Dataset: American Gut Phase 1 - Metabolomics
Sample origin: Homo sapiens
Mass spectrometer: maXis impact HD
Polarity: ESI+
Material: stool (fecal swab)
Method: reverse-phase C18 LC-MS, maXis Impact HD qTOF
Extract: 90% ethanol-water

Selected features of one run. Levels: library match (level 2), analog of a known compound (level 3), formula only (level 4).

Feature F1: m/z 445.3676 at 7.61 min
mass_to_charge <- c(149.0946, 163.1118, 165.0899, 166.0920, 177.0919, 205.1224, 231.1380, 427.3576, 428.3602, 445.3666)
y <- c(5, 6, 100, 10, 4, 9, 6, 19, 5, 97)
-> Ion formula C29H49O3+; adduct and structure open. Class: Prenol lipids.
Annotated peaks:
  149.0946 = C10H13O+
  163.1118 = C11H15O+
  165.0899 = C10H13O2+
  205.1224 = C13H17O2+
  231.1380 = C15H19O2+
  427.3576 = C29H47O2+ (loss of H2O)
  445.3666 = C29H49O3+ (precursor)

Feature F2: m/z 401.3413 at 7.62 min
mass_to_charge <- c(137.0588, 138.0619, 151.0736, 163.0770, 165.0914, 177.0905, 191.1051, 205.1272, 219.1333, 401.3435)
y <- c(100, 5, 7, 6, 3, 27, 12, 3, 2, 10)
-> Ion formula C27H45O2+; adduct and structure open. Class: Prenol lipids.
Possible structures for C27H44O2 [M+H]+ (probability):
  CC(=CCCC1(C)CCc2cc(O)cc(C)c2O1)CCCC(C)CCCC(C)C (0.30)
  other (0.70)
Annotated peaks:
  137.0588 = C8H9O2+
  177.0905 = C11H13O2+
  191.1051 = C12H15O2+
  401.3435 = C27H45O2+ (precursor)

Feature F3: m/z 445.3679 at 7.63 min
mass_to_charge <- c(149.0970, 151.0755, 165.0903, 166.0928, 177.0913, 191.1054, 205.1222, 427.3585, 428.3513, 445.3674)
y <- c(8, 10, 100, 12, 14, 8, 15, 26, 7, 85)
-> Ion formula C29H49O3+; adduct and structure open. Class: Prenol lipids.
Annotated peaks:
  151.0755 = C9H11O2+
  165.0903 = C10H13O2+
  177.0913 = C11H13O2+
  191.1054 = C12H15O2+
  205.1222 = C13H17O2+
  427.3585 = C29H47O2+ (loss of H2O)
  445.3674 = C29H49O3+ (precursor)

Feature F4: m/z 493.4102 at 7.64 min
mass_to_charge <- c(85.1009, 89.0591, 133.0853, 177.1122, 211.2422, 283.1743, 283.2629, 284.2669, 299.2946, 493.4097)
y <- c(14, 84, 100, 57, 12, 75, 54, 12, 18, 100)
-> Likely formula C27H56O7 ([M+H]+, ion C27H57O7+). Class: Organooxygen compounds.
Possible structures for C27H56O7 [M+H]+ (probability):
  CCCCCCCCCCCCCCCOCCOCCOCCOCCOCCOCCO (0.45)
  CC(C)CCCC(C)CCCC(C)CCOCCOCCOCCOCCOCCOCCO (0.04)
  other (0.51)
Annotated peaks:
  85.1009 = C6H13+
  211.2422 = C15H31+
  283.1743 = C12H27O7+
  299.2946 = C19H39O2+ (loss of C8H18O5)
  493.4097 = C27H57O7+ (precursor)

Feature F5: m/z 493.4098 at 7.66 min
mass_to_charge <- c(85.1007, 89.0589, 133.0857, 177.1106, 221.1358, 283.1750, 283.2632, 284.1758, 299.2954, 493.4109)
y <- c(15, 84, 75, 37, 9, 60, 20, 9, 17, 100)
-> Likely formula C27H56O7 ([M+H]+, ion C27H57O7+). Class: Organooxygen compounds.
Possible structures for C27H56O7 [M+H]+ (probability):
  CCCCCCCCCCCCCCCOCCOCCOCCOCCOCCOCCO (0.45)
  other (0.55)
Annotated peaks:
  85.1007 = C6H13+
  283.1750 = C12H27O7+
  299.2954 = C19H39O2+ (loss of C8H18O5)
  493.4109 = C27H57O7+ (precursor)

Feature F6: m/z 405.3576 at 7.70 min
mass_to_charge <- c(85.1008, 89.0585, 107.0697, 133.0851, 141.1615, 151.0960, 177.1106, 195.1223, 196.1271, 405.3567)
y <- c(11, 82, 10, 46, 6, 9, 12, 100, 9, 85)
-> Ion formula C23H49O5+; adduct and structure open. Class: Organooxygen compounds.
Annotated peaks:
  85.1008 = C6H13+
  107.0697 = C4H11O3+
  151.0960 = C6H15O4+
  195.1223 = C8H19O5+
  405.3567 = C23H49O5+ (precursor)

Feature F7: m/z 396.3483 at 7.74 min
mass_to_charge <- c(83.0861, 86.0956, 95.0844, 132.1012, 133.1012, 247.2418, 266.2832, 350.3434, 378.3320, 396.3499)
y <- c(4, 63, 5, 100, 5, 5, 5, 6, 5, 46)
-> [M+H]+ of C24H45NO3. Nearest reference: FA 18:1 amide of leucine; the fit is partial. (N-acyl amide).
Annotated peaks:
  83.0861 = C6H11+
  86.0956 = C5H12N+
  95.0844 = C7H11+
  132.1012 = C6H14NO2+
  133.1012 = C10H13+
  247.2418 = C18H31+ (loss of C6H15NO3)
  396.3499 = C24H46NO3+ (precursor)

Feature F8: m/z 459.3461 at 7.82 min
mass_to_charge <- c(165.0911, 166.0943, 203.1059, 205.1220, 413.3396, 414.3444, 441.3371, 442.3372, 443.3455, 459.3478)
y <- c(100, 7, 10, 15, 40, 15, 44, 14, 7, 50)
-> Ion formula C29H47O4+; adduct and structure open. Class: Prenol lipids.
Annotated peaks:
  165.0911 = C10H13O2+
  203.1059 = C13H15O2+
  205.1220 = C13H17O2+
  413.3396 = C28H45O2+ (loss of CH2O2)
  441.3371 = C29H45O3+ (loss of H2O)
  459.3478 = C29H47O4+ (precursor)

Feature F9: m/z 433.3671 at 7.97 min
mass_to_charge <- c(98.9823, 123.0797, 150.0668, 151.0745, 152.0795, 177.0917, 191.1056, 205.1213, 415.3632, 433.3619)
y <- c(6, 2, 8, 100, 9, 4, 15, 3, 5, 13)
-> Likely formula C28H48O3 ([M+H]+, ion C28H49O3+). Class: Prenol lipids.
Possible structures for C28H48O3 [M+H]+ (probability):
  13'-Hydroxy-gamma-tocopherol, Cc1c(O)cc2c(c1C)OC(C)(CCCC(C)CCCC(C)CCCC(C)CO)CC2 (0.30)
  Cc1cc(O)c(C)c2c1OC(C)(CCCC(C)CCCC(C)CCCC(C)CO)CC2 (in silico) (0.04)
  other (0.66)
Annotated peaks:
  151.0745 = C9H11O2+
  177.0917 = C11H13O2+
  191.1056 = C12H15O2+
  433.3619 = C28H49O3+ (precursor)

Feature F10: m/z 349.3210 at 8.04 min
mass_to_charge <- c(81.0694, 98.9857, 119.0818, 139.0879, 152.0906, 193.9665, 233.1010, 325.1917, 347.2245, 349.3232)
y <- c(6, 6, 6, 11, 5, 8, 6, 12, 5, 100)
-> Unassigned.

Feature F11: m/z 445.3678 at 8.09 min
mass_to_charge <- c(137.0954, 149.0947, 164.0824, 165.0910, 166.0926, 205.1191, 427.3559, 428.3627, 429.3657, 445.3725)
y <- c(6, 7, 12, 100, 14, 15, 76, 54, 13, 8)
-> Ion formula C29H49O3+; adduct and structure open. Class: Prenol lipids.
Annotated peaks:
  137.0954 = C9H13O+
  149.0947 = C10H13O+
  164.0824 = C10H12O2+•
  165.0910 = C10H13O2+
  427.3559 = C29H47O2+ (loss of H2O)
  428.3627 = C29H48O2+•

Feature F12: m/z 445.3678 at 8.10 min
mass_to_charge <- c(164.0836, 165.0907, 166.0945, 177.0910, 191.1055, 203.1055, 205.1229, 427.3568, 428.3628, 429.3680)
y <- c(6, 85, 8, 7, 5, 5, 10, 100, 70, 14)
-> Ion formula C29H49O3+; adduct and structure open. Class: Prenol lipids.
Annotated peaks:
  165.0907 = C10H13O2+
  177.0910 = C11H13O2+
  191.1055 = C12H15O2+
  203.1055 = C13H15O2+
  205.1229 = C13H17O2+
  427.3568 = C29H47O2+ (loss of H2O)
  428.3628 = C29H48O2+•

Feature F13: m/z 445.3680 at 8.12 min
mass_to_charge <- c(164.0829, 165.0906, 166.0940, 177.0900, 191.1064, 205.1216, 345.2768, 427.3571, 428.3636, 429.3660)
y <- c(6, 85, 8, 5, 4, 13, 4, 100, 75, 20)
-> Ion formula C29H49O3+; adduct and structure open. Class: Prenol lipids.
Annotated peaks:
  165.0906 = C10H13O2+
  177.0900 = C11H13O2+
  205.1216 = C13H17O2+
  345.2768 = C23H37O2+ (loss of C6H12O)
  427.3571 = C29H47O2+ (loss of H2O)
  428.3636 = C29H48O2+•

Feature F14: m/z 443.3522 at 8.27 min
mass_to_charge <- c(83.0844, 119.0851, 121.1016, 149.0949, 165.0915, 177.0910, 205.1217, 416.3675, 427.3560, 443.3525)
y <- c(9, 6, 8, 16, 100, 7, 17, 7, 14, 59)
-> Ion formula C29H47O3+; adduct and structure open. Class: Prenol lipids.
Possible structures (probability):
  13'-carboxy-alpha-tocopherol, Cc1c(C)c2c(c(C)c1O)CCC(C)(CCCC(C)CCCC(C)CCCC(C)C(=O)O)O2 as [M+H-H2O]+ (0.14)
  CC(C)=CCCC(C)=CCCC(C)=CCCC(C)(O)CCc1c(C)c(O)c(C)c(C)c1O as [M+H]+ (0.08)
  other (0.78)
Annotated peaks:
  83.0844 = C6H11+
  119.0851 = C9H11+
  121.1016 = C9H13+
  149.0949 = C10H13O+
  165.0915 = C10H13O2+
  177.0910 = C11H13O2+
  205.1217 = C13H17O2+
  443.3525 = C29H47O3+ (precursor)

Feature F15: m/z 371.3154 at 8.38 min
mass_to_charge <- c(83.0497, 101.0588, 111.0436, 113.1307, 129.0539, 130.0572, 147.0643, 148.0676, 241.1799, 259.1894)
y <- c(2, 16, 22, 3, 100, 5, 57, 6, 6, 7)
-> [M+H]+ of Di(2-ethylhexyl) adipate (C22H42O4); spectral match. C(OC(=O)CCCCC(=O)OCC(CC)CCCC)C(CC)CCCC. (Lipids and lipid-like molecules / Fatty Acyls).
Annotated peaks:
  101.0588 = C5H9O2+
  111.0436 = C6H7O2+
  129.0539 = C6H9O3+
  147.0643 = C6H11O4+
  241.1799 = C14H25O3+ (piece *C(=O)CCCCC(=O)OCC(CC)CCCC)
  259.1894 = C14H27O4+ (piece *OC(=O)CCCCC(=O)OCC(CC)CCCC)

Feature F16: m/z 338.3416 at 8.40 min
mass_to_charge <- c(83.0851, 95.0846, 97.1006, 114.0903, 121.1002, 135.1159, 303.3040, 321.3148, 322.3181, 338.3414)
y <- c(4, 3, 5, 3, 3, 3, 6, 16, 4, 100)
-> FA 22:1 amide, C22H43NO, [M+H]+ (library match). Belongs to fatty acid amide.
Annotated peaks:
  83.0851 = C6H11+
  95.0846 = C7H11+
  97.1006 = C7H13+
  114.0903 = C6H12NO+
  121.1002 = C9H13+
  135.1159 = C10H15+
  303.3040 = C22H39+ (loss of H2O + NH3)
  321.3148 = C22H41O+ (loss of NH3)
  338.3414 = C22H44NO+ (precursor)

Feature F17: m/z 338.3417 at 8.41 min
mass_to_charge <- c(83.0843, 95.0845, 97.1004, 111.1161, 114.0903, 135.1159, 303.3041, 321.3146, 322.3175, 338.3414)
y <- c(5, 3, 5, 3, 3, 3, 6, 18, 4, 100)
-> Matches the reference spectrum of FA 22:1 amide: C22H43NO, ion [M+H]+. The chain is known only by its carbons and double bonds. Class: fatty acid amide.
Annotated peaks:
  83.0843 = C6H11+
  95.0845 = C7H11+
  97.1004 = C7H13+
  111.1161 = C8H15+
  114.0903 = C6H12NO+
  135.1159 = C10H15+
  303.3041 = C22H39+ (loss of H2O + NH3)
  321.3146 = C22H41O+ (loss of NH3)
  338.3414 = C22H44NO+ (precursor)

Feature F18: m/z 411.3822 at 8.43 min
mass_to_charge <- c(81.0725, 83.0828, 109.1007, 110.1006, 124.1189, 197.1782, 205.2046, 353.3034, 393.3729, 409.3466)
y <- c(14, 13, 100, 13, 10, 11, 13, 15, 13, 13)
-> Ion formula C26H51O3+; adduct and structure open.
Annotated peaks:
  109.1007 = C8H13+
  353.3034 = C22H41O3+ (loss of C4H10)
  393.3729 = C26H49O2+ (loss of H2O)

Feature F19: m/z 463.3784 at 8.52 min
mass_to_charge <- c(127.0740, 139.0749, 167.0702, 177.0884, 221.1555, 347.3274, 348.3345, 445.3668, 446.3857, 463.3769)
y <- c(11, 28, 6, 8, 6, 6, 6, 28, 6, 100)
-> Ion formula C29H51O4+; adduct and structure open.
Possible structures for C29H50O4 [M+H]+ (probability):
  Alpha-Tocospiro A, CC(=O)C1(O)C(C)=C(C)C(=O)C12CCC(C)(CCCC(C)CCCC(C)CCCC(C)C)O2 (0.31)
  CC(=O)C12OC(C)(CCCC(C)CCCC(C)CCCC(C)C)CCC1(O)C(=O)C(C)=C2C (0.09)
  CC1=C(CCC(C)(O)CCCC(C)CCCC(C)CCCC(C)C)C(=O)C2(C)OC2(C)C1=O (0.04)
  other (0.56)
Annotated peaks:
  127.0740 = C7H11O2+
  139.0749 = C8H11O2+
  167.0702 = C9H11O3+
  445.3668 = C29H49O3+ (loss of H2O)
  463.3769 = C29H51O4+ (precursor)

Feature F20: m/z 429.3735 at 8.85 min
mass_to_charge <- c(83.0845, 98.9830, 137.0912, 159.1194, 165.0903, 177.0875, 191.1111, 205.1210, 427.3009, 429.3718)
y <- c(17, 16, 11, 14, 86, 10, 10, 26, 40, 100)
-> Ion formula C29H49O2+; adduct and structure open.
Annotated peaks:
  83.0845 = C6H11+
  165.0903 = C10H13O2+
  205.1210 = C13H17O2+
  429.3718 = C29H49O2+ (precursor)

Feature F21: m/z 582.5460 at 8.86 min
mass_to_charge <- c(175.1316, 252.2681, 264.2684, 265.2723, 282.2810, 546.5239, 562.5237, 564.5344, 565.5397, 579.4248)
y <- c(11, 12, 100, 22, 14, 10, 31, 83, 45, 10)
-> Likely formula C36H71NO4 ([M+H]+, ion C36H72NO4+). Class: Sphingolipids.
Annotated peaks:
  175.1316 = C9H19O3+
  252.2681 = C17H34N+
  264.2684 = C18H34N+
  546.5239 = C36H68NO2+ (loss of 2 H2O)
  564.5344 = C36H70NO3+ (loss of H2O)

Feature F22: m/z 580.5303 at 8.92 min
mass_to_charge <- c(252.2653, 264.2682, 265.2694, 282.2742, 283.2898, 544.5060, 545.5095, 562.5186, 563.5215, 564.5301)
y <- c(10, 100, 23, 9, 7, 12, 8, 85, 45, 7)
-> Likely formula C36H69NO4 ([M+H]+, ion C36H70NO4+). Class: Sphingolipids.
Annotated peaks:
  264.2682 = C18H34N+
  544.5060 = C36H66NO2+ (loss of 2 H2O)
  562.5186 = C36H68NO3+ (loss of H2O)

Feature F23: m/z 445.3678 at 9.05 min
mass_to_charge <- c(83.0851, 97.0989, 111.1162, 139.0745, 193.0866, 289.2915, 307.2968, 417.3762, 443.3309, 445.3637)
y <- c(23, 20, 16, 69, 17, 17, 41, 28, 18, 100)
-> Ion formula C29H49O3+; adduct and structure open.
Annotated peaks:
  83.0851 = C6H11+
  111.1162 = C8H15+
  139.0745 = C8H11O2+
  193.0866 = C11H13O3+
  307.2968 = C21H39O+ (loss of C8H10O2)
  445.3637 = C29H49O3+ (precursor)

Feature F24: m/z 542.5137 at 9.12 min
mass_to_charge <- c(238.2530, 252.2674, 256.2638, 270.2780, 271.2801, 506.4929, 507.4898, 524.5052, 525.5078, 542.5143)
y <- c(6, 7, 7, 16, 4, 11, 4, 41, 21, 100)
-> Likely formula C33H67NO4 ([M+H]+, ion C33H68NO4+). Class: Sphingolipids.
Annotated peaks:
  238.2530 = C16H32N+
  252.2674 = C17H34N+
  256.2638 = C16H34NO+
  270.2780 = C17H36NO+
  506.4929 = C33H64NO2+ (loss of 2 H2O)
  524.5052 = C33H66NO3+ (loss of H2O)
  542.5143 = C33H68NO4+ (precursor)

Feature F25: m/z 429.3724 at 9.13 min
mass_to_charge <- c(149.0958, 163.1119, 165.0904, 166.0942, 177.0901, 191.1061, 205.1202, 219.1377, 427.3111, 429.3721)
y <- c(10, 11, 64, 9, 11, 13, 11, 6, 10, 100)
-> Ion formula C29H49O2+; adduct and structure open. Class: Prenol lipids.
Possible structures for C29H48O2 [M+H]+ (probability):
  Cc1c(C)c2c(c(C)c1O)CCC(C)(C=CCC(C)CCCC(C)CCCC(C)C)O2 (0.26)
  other (0.74)
Annotated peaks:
  149.0958 = C10H13O+
  163.1119 = C11H15O+
  165.0904 = C10H13O2+
  177.0901 = C11H13O2+
  191.1061 = C12H15O2+
  219.1377 = C14H19O2+
  429.3721 = C29H49O2+ (precursor)

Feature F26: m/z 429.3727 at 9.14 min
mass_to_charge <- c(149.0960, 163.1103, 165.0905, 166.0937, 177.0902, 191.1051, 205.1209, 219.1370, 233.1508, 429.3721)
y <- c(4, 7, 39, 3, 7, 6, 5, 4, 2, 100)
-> Ion formula C29H49O2+; adduct and structure open. Class: Prenol lipids.
Annotated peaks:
  149.0960 = C10H13O+
  163.1103 = C11H15O+
  165.0905 = C10H13O2+
  177.0902 = C11H13O2+
  191.1051 = C12H15O2+
  205.1209 = C13H17O2+
  219.1370 = C14H19O2+
  429.3721 = C29H49O2+ (precursor)

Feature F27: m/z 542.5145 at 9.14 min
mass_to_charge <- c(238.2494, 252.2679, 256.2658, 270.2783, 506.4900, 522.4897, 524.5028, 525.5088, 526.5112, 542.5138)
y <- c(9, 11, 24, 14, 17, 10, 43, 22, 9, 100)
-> Likely formula C33H67NO4 ([M+H]+, ion C33H68NO4+). Class: Sphingolipids.
Annotated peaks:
  252.2679 = C17H34N+
  270.2783 = C17H36NO+
  506.4900 = C33H64NO2+ (loss of 2 H2O)
  524.5028 = C33H66NO3+ (loss of H2O)
  542.5138 = C33H68NO4+ (precursor)

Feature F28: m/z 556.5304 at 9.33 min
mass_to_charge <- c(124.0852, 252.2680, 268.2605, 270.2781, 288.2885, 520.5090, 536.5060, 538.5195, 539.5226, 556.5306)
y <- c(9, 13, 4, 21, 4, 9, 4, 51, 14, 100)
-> Likely formula C34H69NO4 ([M+H]+, ion C34H70NO4+). Class: Sphingolipids.
Annotated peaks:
  252.2680 = C17H34N+
  270.2781 = C17H36NO+
  288.2885 = C17H38NO2+
  520.5090 = C34H66NO2+ (loss of 2 H2O)
  538.5195 = C34H68NO3+ (loss of H2O)
  556.5306 = C34H70NO4+ (precursor)

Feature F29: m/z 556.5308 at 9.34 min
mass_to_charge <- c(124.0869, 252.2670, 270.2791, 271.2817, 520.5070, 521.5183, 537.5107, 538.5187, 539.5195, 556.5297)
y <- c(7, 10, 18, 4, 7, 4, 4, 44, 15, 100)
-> Likely formula C34H69NO4 ([M+H]+, ion C34H70NO4+). Class: Sphingolipids.
Annotated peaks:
  252.2670 = C17H34N+
  270.2791 = C17H36NO+
  520.5070 = C34H66NO2+ (loss of 2 H2O)
  538.5187 = C34H68NO3+ (loss of H2O)
  556.5297 = C34H70NO4+ (precursor)

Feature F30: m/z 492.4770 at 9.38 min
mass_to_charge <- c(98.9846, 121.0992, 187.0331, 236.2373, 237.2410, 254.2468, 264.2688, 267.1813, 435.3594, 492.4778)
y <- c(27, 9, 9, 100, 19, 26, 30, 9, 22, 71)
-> Ion formula C32H62NO2+; adduct and structure open. Class: Sphingolipids.
Annotated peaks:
  236.2373 = C16H30N+
  254.2468 = C16H32NO+
  264.2688 = C18H34N+
  492.4778 = C32H62NO2+ (precursor)
